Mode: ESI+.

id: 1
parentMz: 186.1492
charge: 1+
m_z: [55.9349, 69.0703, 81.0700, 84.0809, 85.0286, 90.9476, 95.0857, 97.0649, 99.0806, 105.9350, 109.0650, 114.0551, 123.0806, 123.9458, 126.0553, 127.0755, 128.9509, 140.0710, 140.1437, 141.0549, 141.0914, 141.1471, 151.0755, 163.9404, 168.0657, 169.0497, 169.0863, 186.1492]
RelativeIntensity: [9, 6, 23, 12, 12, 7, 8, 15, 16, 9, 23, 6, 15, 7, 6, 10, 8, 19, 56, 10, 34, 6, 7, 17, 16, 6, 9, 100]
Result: Ion C10H20NO2+, likely [M+H]+ of C10H19NO2; structure open. tR 0.8 min.
Peak assignments: 186.1492 C10H20NO2+ precursor; 141.0914 C8H13O2+; 140.1437 C9H18N+; 127.0755 C7H11O2+; 123.0806 C8H11O+; 114.0551 C5H8NO2+; 109.0650 C7H9O+; 99.0806 C6H11O+; 97.0649 C6H9O+; 95.0857 C7H11+; 85.0286 C4H5O2+; 84.0809 C5H10N+; 81.0700 C6H9+; 69.0703 C5H9+

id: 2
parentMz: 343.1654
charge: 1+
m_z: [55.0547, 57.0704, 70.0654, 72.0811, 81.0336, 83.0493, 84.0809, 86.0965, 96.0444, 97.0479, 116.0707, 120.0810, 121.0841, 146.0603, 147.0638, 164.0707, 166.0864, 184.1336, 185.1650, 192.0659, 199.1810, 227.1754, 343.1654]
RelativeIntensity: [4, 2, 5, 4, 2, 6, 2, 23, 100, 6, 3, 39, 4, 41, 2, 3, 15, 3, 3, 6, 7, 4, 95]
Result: Ion C19H23N2O4+, likely [M+H]+ of C19H22N2O4; structure open. Likely class: Carboxylic acids and derivatives. tR 2.6 min.
Peak assignments: 343.1654 C19H23N2O4+ precursor; 192.0659 C10H10NO3+; 166.0864 C9H12NO2+; 146.0603 C9H8NO+; 120.0810 C8H10N+; 96.0444 C5H6NO+; 86.0965 C5H12N+; 83.0493 C5H7O+; 72.0811 C4H10N+; 70.0654 C4H8N+; 55.0547 C4H7+

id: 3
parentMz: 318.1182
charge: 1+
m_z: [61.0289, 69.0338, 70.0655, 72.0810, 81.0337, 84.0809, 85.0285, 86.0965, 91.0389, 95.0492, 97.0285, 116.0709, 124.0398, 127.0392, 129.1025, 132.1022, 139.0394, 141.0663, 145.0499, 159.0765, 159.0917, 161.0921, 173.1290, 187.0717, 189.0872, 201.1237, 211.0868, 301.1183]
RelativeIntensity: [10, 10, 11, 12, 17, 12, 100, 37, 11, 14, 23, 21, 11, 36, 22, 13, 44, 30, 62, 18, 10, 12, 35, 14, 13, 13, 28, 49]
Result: Composition C13H20NO8+; not identified further. tR 0.8 min.
Ranked candidates for C13H16O8 [M+NH4]+: Benzoic acid + 1O, O-Hex, O=C(O)c1ccc(OC2OC(CO)C(O)C(O)C2O)cc1: 30%; O=C(O)c1cccc(OC2OC(CO)C(O)C(O)C2O)c1: 10%; O=COc1ccccc1OC1OC(CO)C(O)C(O)C1O: 5%; glucosyl salicylate, O=C(OC1OC(CO)C(O)C(O)C1O)c1ccccc1O: 3%; not listed: 52%
Peak assignments: 145.0499 C6H9O4+; 139.0394 C7H7O3+; 132.1022 C6H14NO2+; 127.0392 C6H7O3+; 124.0398 C6H6NO2+; 116.0709 C5H10NO2+; 97.0285 C5H5O2+; 95.0492 C6H7O+; 91.0389 C3H7O3+; 86.0965 C5H12N+; 85.0285 C4H5O2+; 84.0809 C5H10N+; 81.0337 C5H5O+; 72.0810 C4H10N+; 70.0655 C4H8N+; 69.0338 C4H5O+; 61.0289 C2H5O2+

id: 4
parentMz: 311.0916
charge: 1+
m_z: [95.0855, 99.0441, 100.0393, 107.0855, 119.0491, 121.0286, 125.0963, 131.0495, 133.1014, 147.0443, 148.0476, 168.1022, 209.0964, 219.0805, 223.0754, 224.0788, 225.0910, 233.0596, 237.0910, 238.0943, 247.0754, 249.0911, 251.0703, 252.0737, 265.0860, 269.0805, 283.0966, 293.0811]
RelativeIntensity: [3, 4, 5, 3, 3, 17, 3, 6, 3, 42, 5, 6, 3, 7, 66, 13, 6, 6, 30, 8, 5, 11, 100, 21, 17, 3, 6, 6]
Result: Composition C18H15O5+; not identified further. tR 3.1 min.
Peak assignments: 293.0811 C18H13O4+; 283.0966 C17H15O4+; 265.0860 C17H13O3+; 251.0703 C16H11O3+; 249.0911 C17H13O2+; 247.0754 C17H11O2+; 237.0910 C16H13O2+; 233.0596 C16H9O2+; 225.0910 C15H13O2+; 223.0754 C15H11O2+; 219.0805 C16H11O+; 147.0443 C9H7O2+; 131.0495 C9H7O+; 121.0286 C7H5O2+

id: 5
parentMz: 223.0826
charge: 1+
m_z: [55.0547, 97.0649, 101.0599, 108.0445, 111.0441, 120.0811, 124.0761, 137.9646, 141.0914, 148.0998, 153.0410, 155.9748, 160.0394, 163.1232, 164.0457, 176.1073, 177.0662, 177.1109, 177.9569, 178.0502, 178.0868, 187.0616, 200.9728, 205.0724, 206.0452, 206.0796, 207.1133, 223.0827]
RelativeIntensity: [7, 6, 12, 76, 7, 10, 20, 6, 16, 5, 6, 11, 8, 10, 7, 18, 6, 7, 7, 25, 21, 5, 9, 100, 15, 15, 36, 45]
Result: Ion C9H11N4O3+, likely [M+H]+ of C9H10N4O3; structure open. tR 0.7 min.
Peak assignments: 223.0827 C9H11N4O3+ precursor; 206.0796 C9H10N4O2+•; 205.0724 C9H9N4O2+; 187.0616 C9H7N4O+; 164.0457 C7H6N3O2+; 153.0410 C5H5N4O2+; 124.0761 C7H10NO+; 120.0811 C8H10N+; 111.0441 C6H7O2+; 108.0445 C6H6NO+; 101.0599 C5H9O2+; 97.0649 C6H9O+; 55.0547 C4H7+

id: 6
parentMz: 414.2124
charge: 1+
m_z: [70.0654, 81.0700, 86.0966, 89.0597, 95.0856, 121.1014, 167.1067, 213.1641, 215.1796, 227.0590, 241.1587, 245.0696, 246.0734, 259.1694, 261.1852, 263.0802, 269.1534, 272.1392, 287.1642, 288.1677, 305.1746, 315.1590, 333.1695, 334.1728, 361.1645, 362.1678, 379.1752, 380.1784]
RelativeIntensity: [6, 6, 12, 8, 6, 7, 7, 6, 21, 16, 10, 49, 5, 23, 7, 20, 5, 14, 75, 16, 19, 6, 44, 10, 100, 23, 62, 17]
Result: Ion C20H32NO8+, likely [M+NH4]+ of C20H28O8; structure open. tR 3.0 min.
Peak assignments: 379.1752 C20H27O7+; 361.1645 C20H25O6+; 333.1695 C19H25O5+; 315.1590 C19H23O4+; 305.1746 C18H25O4+; 287.1642 C18H23O3+; 269.1534 C18H21O2+; 261.1852 C17H25O2+; 259.1694 C17H23O2+; 241.1587 C17H21O+; 227.0590 C13H9NO3+•; 215.1796 C16H23+; 213.1641 C16H21+; 167.1067 C10H15O2+; 121.1014 C9H13+; 95.0856 C7H11+; 89.0597 C4H9O2+; 81.0700 C6H9+

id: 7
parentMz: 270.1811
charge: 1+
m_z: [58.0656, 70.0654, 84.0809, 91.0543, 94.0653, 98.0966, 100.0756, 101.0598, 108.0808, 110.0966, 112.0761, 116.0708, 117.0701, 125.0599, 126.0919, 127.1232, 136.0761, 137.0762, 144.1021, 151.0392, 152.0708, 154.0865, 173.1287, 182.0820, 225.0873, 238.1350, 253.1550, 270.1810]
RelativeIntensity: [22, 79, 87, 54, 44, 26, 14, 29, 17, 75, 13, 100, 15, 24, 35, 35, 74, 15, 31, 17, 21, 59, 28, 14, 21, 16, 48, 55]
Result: Tentative composition C13H24N3O3+. tR 2.0 min.
Peak assignments: 270.1810 C13H24N3O3+ precursor; 253.1550 C13H21N2O3+; 182.0820 C9H12NO3+; 173.1287 C8H17N2O2+; 154.0865 C8H12NO2+; 152.0708 C8H10NO2+; 144.1021 C7H14NO2+; 136.0761 C8H10NO+; 127.1232 C7H15N2+; 126.0919 C7H12NO+; 125.0599 C7H9O2+; 117.0701 C9H9+; 116.0708 C5H10NO2+; 112.0761 C6H10NO+; 110.0966 C7H12N+; 108.0808 C7H10N+; 101.0598 C5H9O2+; 100.0756 C5H10NO+; 98.0966 C6H12N+; 94.0653 C6H8N+; 91.0543 C7H7+; 84.0809 C5H10N+; 70.0654 C4H8N+; 58.0656 C3H8N+

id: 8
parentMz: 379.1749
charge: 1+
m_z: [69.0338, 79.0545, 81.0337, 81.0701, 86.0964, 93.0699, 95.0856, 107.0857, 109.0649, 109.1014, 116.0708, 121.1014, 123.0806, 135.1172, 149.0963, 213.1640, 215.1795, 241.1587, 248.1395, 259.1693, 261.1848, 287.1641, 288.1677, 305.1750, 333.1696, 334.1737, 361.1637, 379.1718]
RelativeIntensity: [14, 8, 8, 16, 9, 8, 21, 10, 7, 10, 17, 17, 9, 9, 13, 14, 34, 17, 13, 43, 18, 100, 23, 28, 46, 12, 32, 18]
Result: Composition C20H27O7+; not identified further. tR 3.0 min.
Peak assignments: 379.1718 C20H27O7+ precursor; 333.1696 C19H25O5+; 305.1750 C18H25O4+; 287.1641 C18H23O3+; 261.1848 C17H25O2+; 259.1693 C17H23O2+; 241.1587 C17H21O+; 215.1795 C16H23+; 213.1640 C16H21+; 149.0963 C10H13O+; 135.1172 C10H15+; 123.0806 C8H11O+; 121.1014 C9H13+; 109.1014 C8H13+; 109.0649 C7H9O+; 107.0857 C8H11+; 95.0856 C7H11+; 93.0699 C7H9+; 81.0701 C6H9+; 81.0337 C5H5O+; 79.0545 C6H7+; 69.0338 C4H5O+

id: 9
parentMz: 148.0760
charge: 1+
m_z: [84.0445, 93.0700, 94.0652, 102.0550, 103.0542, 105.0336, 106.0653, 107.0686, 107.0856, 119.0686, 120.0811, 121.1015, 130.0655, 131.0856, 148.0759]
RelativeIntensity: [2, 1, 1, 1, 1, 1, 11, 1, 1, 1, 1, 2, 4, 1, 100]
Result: Composition C9H10NO+; not identified further. tR 2.9 min.
Peak assignments: 148.0759 C9H10NO+ precursor; 130.0655 C9H8N+; 120.0811 C8H10N+; 106.0653 C7H8N+; 105.0336 C7H5O+; 103.0542 C8H7+; 94.0652 C6H8N+; 93.0700 C7H9+; 84.0445 C4H6NO+

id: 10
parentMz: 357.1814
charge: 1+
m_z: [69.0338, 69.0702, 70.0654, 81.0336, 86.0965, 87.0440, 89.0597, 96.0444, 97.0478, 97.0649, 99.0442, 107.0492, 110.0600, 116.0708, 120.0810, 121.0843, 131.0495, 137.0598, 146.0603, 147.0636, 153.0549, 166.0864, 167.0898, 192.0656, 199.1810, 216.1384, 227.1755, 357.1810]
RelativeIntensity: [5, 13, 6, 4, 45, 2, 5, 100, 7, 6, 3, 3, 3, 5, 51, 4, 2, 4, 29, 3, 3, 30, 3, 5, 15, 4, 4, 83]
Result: Tentative composition C20H25N2O4+. Another ion of the same compound would help confirm this. tR 2.8 min.
Peak assignments: 357.1810 C20H25N2O4+ precursor; 216.1384 C14H18NO+; 192.0656 C10H10NO3+; 166.0864 C9H12NO2+; 146.0603 C9H8NO+; 120.0810 C8H10N+; 116.0708 C5H10NO2+; 97.0649 C6H9O+; 96.0444 C5H6NO+; 86.0965 C5H12N+; 81.0336 C5H5O+; 70.0654 C4H8N+; 69.0702 C5H9+; 69.0338 C4H5O+

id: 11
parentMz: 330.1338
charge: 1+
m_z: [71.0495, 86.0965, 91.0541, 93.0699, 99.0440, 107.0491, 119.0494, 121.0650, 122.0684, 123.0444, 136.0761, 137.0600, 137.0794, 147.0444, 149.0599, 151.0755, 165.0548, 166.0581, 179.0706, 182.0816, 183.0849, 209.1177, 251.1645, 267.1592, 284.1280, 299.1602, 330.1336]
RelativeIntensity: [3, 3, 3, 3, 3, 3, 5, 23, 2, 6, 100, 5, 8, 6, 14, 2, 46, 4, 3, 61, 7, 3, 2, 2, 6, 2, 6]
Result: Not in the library, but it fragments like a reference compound (O=C(CCc1ccccc1)NC(Cc1ccc(O)cc1)C(=O)O) offset by +15.9949 = +O. Ion C18H20NO5+, neutral C18H19NO5. Probably an extra oxygen (hydroxylated or oxidized form); the site is not known. Treat the relationship as a lead only. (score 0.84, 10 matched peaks). tR 2.9 min.
Peak assignments: 330.1336 C18H20NO5+ precursor; 284.1280 C17H18NO3+; 182.0816 C9H12NO3+; 165.0548 C9H9O3+; 149.0599 C9H9O2+; 147.0444 C9H7O2+; 136.0761 C8H10NO+; 123.0444 C7H7O2+; 121.0650 C8H9O+; 119.0494 C8H7O+; 107.0491 C7H7O+; 91.0541 C7H7+

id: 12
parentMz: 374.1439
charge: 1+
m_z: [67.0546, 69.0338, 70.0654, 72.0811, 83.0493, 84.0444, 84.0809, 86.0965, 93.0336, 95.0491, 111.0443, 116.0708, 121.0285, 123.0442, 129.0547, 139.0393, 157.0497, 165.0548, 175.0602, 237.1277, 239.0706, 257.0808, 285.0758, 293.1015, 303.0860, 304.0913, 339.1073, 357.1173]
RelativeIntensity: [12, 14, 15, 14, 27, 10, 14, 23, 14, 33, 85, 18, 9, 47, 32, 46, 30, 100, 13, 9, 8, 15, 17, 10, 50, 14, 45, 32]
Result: Composition C16H24NO9+; not identified further. tR 2.1 min.
Peak assignments: 339.1073 C16H19O8+; 303.0860 C16H15O6+; 293.1015 C15H17O6+; 285.0758 C16H13O5+; 257.0808 C15H13O4+; 239.0706 C15H11O3+; 175.0602 C7H11O5+; 165.0548 C9H9O3+; 157.0497 C7H9O4+; 139.0393 C7H7O3+; 129.0547 C6H9O3+; 123.0442 C7H7O2+; 121.0285 C7H5O2+; 111.0443 C6H7O2+; 95.0491 C6H7O+; 93.0336 C6H5O+; 83.0493 C5H7O+; 69.0338 C4H5O+; 67.0546 C5H7+

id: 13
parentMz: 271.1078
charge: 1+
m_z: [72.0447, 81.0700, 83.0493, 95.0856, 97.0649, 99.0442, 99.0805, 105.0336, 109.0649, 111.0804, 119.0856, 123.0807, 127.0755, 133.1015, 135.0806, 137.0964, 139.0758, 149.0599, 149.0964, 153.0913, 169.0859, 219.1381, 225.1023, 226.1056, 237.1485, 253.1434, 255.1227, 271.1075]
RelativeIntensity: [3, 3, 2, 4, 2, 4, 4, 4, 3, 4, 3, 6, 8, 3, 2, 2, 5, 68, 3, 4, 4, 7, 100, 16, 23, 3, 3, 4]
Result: Ion C15H15N2O3+, likely [M+H]+ of C15H14N2O3; structure open. tR 3.4 min.
Peak assignments: 271.1075 C15H15N2O3+ precursor; 225.1023 C14H13N2O+; 149.0599 C9H9O2+; 139.0758 C8H11O2+; 127.0755 C7H11O2+; 123.0807 C8H11O+; 105.0336 C7H5O+; 99.0442 C5H7O2+

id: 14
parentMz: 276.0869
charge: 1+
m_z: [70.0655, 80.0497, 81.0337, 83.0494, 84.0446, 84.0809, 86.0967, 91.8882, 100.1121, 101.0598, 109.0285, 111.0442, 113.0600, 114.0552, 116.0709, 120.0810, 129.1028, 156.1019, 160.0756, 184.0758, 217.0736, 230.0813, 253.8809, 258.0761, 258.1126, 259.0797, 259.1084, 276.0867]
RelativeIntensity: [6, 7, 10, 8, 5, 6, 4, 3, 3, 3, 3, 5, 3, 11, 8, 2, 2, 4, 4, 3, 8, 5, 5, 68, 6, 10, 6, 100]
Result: Ion C14H14NO5+, likely [M+H]+ of C14H13NO5; structure open. tR 0.9 min.
Ranked candidates for C14H13NO5 [M+H]+: lavendustin c, O=C(O)c1cc(NCc2cc(O)ccc2O)ccc1O: 14%; O=C1C2C3OC(C(O)C3O)C2C(=O)N1c1ccccc1: 4%; not listed: 82%
Peak assignments: 276.0867 C14H14NO5+ precursor; 258.0761 C14H12NO4+; 230.0813 C13H12NO3+; 217.0736 C12H11NO3+•; 160.0756 C10H10NO+; 114.0552 C5H8NO2+; 113.0600 C6H9O2+; 111.0442 C6H7O2+; 109.0285 C6H5O2+; 101.0598 C5H9O2+; 84.0446 C4H6NO+; 83.0494 C5H7O+; 81.0337 C5H5O+; 80.0497 C5H6N+; 70.0655 C4H8N+

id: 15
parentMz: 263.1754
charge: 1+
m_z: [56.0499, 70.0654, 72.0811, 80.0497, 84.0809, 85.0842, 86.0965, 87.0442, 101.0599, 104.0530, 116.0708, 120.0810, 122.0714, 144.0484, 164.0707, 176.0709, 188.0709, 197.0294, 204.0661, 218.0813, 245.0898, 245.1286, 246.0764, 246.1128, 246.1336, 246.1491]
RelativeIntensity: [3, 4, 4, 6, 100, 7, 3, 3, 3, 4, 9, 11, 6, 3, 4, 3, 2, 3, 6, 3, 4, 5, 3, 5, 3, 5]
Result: Composition C15H23N2O2+; not identified further. tR 2.0 min.
Peak assignments: 246.1491 C15H20NO2+; 164.0707 C9H10NO2+; 120.0810 C8H10N+; 116.0708 C5H10NO2+; 84.0809 C5H10N+; 80.0497 C5H6N+; 72.0811 C4H10N+

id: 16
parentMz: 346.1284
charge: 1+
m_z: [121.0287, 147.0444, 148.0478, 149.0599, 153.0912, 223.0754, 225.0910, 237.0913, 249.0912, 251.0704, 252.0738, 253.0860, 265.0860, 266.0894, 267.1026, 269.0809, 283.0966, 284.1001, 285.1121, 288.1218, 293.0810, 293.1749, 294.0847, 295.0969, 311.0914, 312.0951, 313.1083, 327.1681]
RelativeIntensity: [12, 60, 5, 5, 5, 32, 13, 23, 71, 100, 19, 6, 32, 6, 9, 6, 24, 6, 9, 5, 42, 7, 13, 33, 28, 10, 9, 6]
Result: Composition C18H20NO6+; not identified further. tR 3.1 min.
Peak assignments: 311.0914 C18H15O5+; 293.0810 C18H13O4+; 285.1121 C17H17O4+; 283.0966 C17H15O4+; 269.0809 C16H13O4+; 267.1026 C17H15O3+; 265.0860 C17H13O3+; 253.0860 C16H13O3+; 251.0704 C16H11O3+; 249.0912 C17H13O2+; 237.0913 C16H13O2+; 225.0910 C15H13O2+; 223.0754 C15H11O2+; 153.0912 C9H13O2+; 149.0599 C9H9O2+; 147.0444 C9H7O2+; 121.0287 C7H5O2+

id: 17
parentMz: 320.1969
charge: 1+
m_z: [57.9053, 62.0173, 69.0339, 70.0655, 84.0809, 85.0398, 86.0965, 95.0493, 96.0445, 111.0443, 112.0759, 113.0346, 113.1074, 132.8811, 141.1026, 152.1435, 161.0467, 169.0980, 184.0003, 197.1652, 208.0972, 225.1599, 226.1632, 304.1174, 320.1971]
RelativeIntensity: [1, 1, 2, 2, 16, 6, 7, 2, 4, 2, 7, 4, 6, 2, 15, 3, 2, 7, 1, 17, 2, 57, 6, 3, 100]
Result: Composition C17H26N3O3+; not identified further. tR 1.9 min.
Peak assignments: 320.1971 C17H26N3O3+ precursor; 225.1599 C12H21N2O2+; 197.1652 C11H21N2O+; 169.0980 C8H13N2O2+; 152.1435 C10H18N+; 141.1026 C7H13N2O+; 113.1074 C6H13N2+; 113.0346 C4H5N2O2+; 112.0759 C6H10NO+; 96.0445 C5H6NO+; 86.0965 C5H12N+; 85.0398 C3H5N2O+; 84.0809 C5H10N+

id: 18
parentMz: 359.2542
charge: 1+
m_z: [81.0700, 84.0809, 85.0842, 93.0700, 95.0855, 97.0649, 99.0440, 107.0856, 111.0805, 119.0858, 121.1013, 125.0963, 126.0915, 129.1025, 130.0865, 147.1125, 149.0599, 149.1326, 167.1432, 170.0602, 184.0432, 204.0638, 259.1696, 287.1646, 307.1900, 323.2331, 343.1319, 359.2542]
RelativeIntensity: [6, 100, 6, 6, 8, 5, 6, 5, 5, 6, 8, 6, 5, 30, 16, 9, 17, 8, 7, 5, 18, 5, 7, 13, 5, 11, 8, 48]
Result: Ion C18H35N2O5+, likely [M+H]+ of C18H34N2O5; structure open. tR 3.0 min.
Ranked candidates for C18H34N2O5 [M+H]+: NCCCCC(NC(=O)CCCCCCCCCCC(=O)O)C(=O)O (in silico): 13%; NC(CCCCNC(=O)CCCCCCCCCCC(=O)O)C(=O)O (in silico): 7%; not listed: 80%
Peak assignments: 359.2542 C18H35N2O5+ precursor; 323.2331 C18H31N2O3+; 259.1696 C17H23O2+; 170.0602 C11H8NO+; 167.1432 C11H19O+; 149.1326 C11H17+; 149.0599 C9H9O2+; 147.1125 C6H15N2O2+; 130.0865 C6H12NO2+; 129.1025 C6H13N2O+; 126.0915 C7H12NO+; 125.0963 C8H13O+; 121.1013 C9H13+; 119.0858 C9H11+; 111.0805 C7H11O+; 107.0856 C8H11+; 99.0440 C5H7O2+; 97.0649 C6H9O+; 95.0855 C7H11+; 93.0700 C7H9+; 84.0809 C5H10N+; 81.0700 C6H9+

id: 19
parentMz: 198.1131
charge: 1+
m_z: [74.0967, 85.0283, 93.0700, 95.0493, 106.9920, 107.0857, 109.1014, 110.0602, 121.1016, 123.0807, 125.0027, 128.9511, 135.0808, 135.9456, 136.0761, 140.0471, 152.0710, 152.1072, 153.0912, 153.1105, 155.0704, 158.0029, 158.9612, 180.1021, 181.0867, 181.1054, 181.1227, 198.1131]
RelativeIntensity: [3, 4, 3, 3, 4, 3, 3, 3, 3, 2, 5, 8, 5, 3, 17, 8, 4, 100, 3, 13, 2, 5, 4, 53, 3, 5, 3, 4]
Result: Composition C10H16NO3+; not identified further. tR 2.4 min.
Peak assignments: 198.1131 C10H16NO3+ precursor; 180.1021 C10H14NO2+; 152.1072 C9H14NO+; 152.0710 C8H10NO2+; 136.0761 C8H10NO+; 135.0808 C9H11O+

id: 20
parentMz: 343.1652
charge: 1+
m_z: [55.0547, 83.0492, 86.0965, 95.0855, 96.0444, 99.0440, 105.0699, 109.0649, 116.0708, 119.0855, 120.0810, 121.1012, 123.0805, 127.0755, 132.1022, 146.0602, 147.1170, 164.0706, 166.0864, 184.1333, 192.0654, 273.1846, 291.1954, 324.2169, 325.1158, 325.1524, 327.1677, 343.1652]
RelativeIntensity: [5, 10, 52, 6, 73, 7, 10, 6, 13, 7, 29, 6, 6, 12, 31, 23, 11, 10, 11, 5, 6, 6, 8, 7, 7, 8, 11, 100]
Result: Ion C19H23N2O4+, likely [M+H]+ of C19H22N2O4; structure open. tR 3.1 min.
Peak assignments: 343.1652 C19H23N2O4+ precursor; 192.0654 C10H10NO3+; 184.1333 C10H18NO2+; 166.0864 C9H12NO2+; 164.0706 C9H10NO2+; 147.1170 C11H15+; 146.0602 C9H8NO+; 132.1022 C6H14NO2+; 127.0755 C7H11O2+; 123.0805 C8H11O+; 121.1012 C9H13+; 120.0810 C8H10N+; 119.0855 C9H11+; 116.0708 C5H10NO2+; 109.0649 C7H9O+; 105.0699 C8H9+; 99.0440 C5H7O2+; 96.0444 C5H6NO+; 95.0855 C7H11+; 86.0965 C5H12N+; 83.0492 C5H7O+; 55.0547 C4H7+

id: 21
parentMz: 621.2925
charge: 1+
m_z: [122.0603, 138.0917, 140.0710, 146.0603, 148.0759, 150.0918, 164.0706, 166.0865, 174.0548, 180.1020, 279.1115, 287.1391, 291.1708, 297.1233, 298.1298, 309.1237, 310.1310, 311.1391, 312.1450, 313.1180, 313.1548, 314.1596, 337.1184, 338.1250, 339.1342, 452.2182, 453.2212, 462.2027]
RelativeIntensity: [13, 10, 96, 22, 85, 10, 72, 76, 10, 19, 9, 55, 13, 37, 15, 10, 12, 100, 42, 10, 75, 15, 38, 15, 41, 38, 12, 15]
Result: Ion C33H41N4O8+, likely [M+H]+ of C33H40N4O8; structure open. tR 3.3 min.
Peak assignments: 462.2027 C26H28N3O5+; 452.2182 C25H30N3O5+; 339.1342 C19H19N2O4+; 338.1250 C16H20NO7+; 337.1184 C19H17N2O4+; 313.1548 C18H21N2O3+; 313.1180 C17H17N2O4+; 311.1391 C18H19N2O3+; 310.1310 C18H18N2O3+•; 309.1237 C18H17N2O3+; 298.1298 C14H20NO6+; 297.1233 C17H17N2O3+; 291.1708 C16H23N2O3+; 287.1391 C16H19N2O3+; 180.1020 C10H14NO2+; 174.0548 C10H8NO2+; 166.0865 C9H12NO2+; 164.0706 C9H10NO2+; 150.0918 C9H12NO+; 148.0759 C9H10NO+; 146.0603 C9H8NO+; 140.0710 C7H10NO2+; 138.0917 C8H12NO+; 122.0603 C7H8NO+

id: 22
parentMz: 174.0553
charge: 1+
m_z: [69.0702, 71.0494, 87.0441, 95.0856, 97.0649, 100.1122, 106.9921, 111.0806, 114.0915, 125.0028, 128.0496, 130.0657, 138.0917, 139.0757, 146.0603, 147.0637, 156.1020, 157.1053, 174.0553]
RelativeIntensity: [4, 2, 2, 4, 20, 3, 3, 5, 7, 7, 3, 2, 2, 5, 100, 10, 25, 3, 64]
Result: Ion C10H8NO2+, likely [M+H]+ of C10H7NO2; structure open. tR 1.3 min.
Ranked candidates for C10H7NO2 [M+H]+: 2-quinolinecarboxylic acid, O=C(O)c1ccc2ccccc2n1: 41%; not listed: 59%
Peak assignments: 174.0553 C10H8NO2+ precursor; 146.0603 C9H8NO+
